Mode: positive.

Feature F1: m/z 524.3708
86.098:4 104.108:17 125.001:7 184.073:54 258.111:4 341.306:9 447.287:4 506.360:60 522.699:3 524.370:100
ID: lysophosphatidylcholine; LPC 18:0; C26H54NO7P; [M+H]+. It comes off at 146 s.
Fragment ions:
- 524.370 precursor
- 506.360 C26H53NO6P+ loss of H2O
- 447.287 C23H44O6P+ loss of C3H11NO
- 341.306 C21H41O3+
- 258.111 C8H21NO6P+
- 184.073 C5H15NO4P+
- 125.001 C2H6O4P+
- 104.108 C5H14NO+

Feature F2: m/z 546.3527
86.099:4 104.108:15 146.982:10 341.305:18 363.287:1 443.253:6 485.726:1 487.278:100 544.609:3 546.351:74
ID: Lipid LPC 18:0 (C26H54NO7P, [M+Na]+), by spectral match. (lysophosphatidylcholine). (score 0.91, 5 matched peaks). It comes off at 147 s.
Fragment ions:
- 546.351 precursor
- 487.278 C23H45NaO7P+ loss of C3H9N
- 443.253 C21H41NaO6P+
- 341.305 C21H41O3+
- 146.982 C2H5NaO4P+
- 104.108 C5H14NO+

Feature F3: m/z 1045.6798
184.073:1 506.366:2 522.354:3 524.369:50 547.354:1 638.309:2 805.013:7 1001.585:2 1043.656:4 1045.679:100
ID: Unknown. It comes off at 149 s.

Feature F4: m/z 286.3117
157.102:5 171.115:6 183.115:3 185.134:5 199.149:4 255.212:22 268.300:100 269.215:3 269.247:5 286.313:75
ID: C18H40NO+; most likely C18H39NO as [M+H]+. No structure assigned. It comes off at 151 s.
Fragment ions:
- 286.313 precursor
- 268.300 C18H38N+ loss of H2O

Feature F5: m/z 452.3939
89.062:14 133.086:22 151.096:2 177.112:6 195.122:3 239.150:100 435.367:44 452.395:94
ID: C24H54NO6+; most likely C24H50O6 as [M+NH4]+. No structure assigned. Likely class: Organooxygen compounds. It comes off at 151 s.
Candidates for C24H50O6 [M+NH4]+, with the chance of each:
- CCCCCCCCCCCCCCOCCOCCOCCOCCOCCO (0.43)
- CCCCCCCCCCCCC(C)OCCOCCOCCOCCOCCO (in silico) (0.05)
- something else (0.52)
Fragment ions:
- 452.395 precursor
- 435.367 C24H51O6+ loss of NH3
- 239.150 C10H23O6+

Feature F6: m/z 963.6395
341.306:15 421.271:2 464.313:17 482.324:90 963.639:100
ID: Ion formula C46H97N2O14P2+; adduct and structure open. Likely class: Glycerophospholipids. It comes off at 152 s.
Fragment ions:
- 963.639 precursor
- 464.313 C23H47NO6P+
- 341.306 C21H41O3+

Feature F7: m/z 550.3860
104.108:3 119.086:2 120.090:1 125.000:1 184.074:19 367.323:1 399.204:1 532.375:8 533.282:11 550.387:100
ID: Lipid: LPC 20:1 (C28H56NO7P, [M+H]+). Double-bond position and branching are not determined. It comes off at 157 s.
Fragment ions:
- 550.387 precursor
- 532.375 C28H55NO6P+ loss of H2O
- 367.323 C23H43O3+
- 184.074 C5H15NO4P+
- 125.000 C2H6O4P+
- 119.086 C9H11+
- 104.108 C5H14NO+

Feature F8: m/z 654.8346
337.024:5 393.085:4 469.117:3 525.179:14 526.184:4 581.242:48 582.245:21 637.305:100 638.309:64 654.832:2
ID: Not annotated. It comes off at 157 s.

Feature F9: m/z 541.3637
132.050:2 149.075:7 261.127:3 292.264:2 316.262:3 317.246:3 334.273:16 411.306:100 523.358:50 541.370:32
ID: C29H53N2O5S+; most likely C29H52N2O5S as [M+H]+. No structure assigned. Likely class: Fatty Acyls. It comes off at 158 s.
Candidates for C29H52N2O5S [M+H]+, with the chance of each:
- CCCCCC=CCC=CCCCCCCCC(=O)SCCNC(=O)CCNC(=O)C(O)C(C)(C)CO (in silico) (0.20)
- something else (0.80)
Fragment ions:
- 541.370 precursor
- 523.358 C29H51N2O4S+ loss of H2O
- 411.306 C23H43N2O2S+
- 149.075 C5H13N2OS+

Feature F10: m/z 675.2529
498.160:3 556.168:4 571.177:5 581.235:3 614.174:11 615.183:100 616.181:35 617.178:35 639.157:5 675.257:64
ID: Unassigned. It comes off at 162 s.

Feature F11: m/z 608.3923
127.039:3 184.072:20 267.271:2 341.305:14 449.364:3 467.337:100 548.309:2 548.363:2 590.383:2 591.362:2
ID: Ion formula C30H59NO9P+; adduct and structure open. Likely class: Glycerophospholipids. It comes off at 165 s.
Fragment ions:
- 467.337 C27H47O6+
- 341.305 C21H41O3+

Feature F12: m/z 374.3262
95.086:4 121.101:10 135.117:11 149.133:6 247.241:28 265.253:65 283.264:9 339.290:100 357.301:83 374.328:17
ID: Lipid MG 18:1 (C21H40O4, [M+NH4]+); chains and positions are not fixed. It comes off at 167 s.
Fragment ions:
- 374.328 precursor
- 357.301 C21H41O4+ loss of NH3
- 339.290 C21H39O3+ loss of H2O + NH3
- 283.264 C18H35O2+ loss of C3H9NO2
- 265.253 C18H33O+
- 247.241 C18H31+
- 149.133 C11H17+
- 135.117 C10H15+
- 121.101 C9H13+
- 95.086 C7H11+

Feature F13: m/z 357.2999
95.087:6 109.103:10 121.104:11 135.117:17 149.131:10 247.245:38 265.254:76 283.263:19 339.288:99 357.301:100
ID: Ion formula C21H41O4+; adduct and structure open. Another ion of the same compound would help confirm this. May be an in-source fragment of F12. It comes off at 169 s.
Fragment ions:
- 357.301 precursor
- 339.288 C21H39O3+ loss of H2O
- 283.263 C18H35O2+ loss of C3H6O2
- 265.254 C18H33O+ loss of C3H8O3
- 135.117 C10H15+
- 95.087 C7H11+

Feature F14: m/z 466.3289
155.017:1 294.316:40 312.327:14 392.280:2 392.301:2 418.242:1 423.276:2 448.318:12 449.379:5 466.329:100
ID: C23H49NO6P+; most likely C23H48NO6P as [M+H]+. No structure assigned. Likely class: Glycerophospholipids. It comes off at 177 s.
Fragment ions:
- 466.329 precursor
- 448.318 C23H47NO5P+ loss of H2O
- 312.327 C20H42NO+
- 294.316 C20H40N+

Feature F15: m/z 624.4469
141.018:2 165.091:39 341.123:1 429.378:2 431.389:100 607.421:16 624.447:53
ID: C35H62NO8+; most likely C35H58O8 as [M+NH4]+. No structure assigned. Likely class: Prenol lipids. It comes off at 180 s.
Candidates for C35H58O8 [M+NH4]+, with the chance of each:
- Cc1c(C)c2c(c(C)c1OC1OC(C(=O)O)C(O)C(O)C1O)CCC(C)(CCCC(C)CCCC(C)CCCC(C)C)O2 (in silico) (0.23)
- something else (0.77)
Fragment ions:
- 624.447 precursor
- 607.421 C35H59O8+ loss of NH3
- 431.389 C29H51O2+
- 165.091 C10H13O2+

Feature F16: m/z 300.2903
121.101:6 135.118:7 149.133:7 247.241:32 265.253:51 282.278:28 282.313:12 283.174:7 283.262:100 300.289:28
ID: Ion formula C18H38NO2+; adduct and structure open. It comes off at 181 s.
Fragment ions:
- 300.289 precursor
- 283.262 C18H35O2+ loss of NH3
- 282.278 C18H36NO+ loss of H2O
- 265.253 C18H33O+ loss of H2O + NH3
- 149.133 C11H17+
- 135.118 C10H15+
- 121.101 C9H13+

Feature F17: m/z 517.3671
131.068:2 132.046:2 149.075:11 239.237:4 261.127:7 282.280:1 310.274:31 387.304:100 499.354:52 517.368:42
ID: C27H53N2O5S+; most likely C27H52N2O5S as [M+H]+. No structure assigned. Likely class: Fatty Acyls. It comes off at 187 s.
Candidates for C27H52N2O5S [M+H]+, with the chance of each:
- CCCCCCCCCCCCCCCC(=O)SCCNC(=O)CCNC(=O)C(O)C(C)(C)CO (in silico) (0.17)
- something else (0.83)
Fragment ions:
- 517.368 precursor
- 310.274 C19H36NO2+
- 149.075 C5H13N2OS+

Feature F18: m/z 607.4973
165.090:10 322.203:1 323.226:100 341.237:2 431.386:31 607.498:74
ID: Unassigned. It comes off at 188 s.

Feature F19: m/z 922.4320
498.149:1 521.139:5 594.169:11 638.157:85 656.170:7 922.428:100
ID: No confident match or formula. It comes off at 188 s.

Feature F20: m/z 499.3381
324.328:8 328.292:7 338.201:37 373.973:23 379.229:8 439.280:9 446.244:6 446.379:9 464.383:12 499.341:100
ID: No confident match or formula. It comes off at 193 s.

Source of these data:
Sample: method: positive mode; run type: pooled QC
Data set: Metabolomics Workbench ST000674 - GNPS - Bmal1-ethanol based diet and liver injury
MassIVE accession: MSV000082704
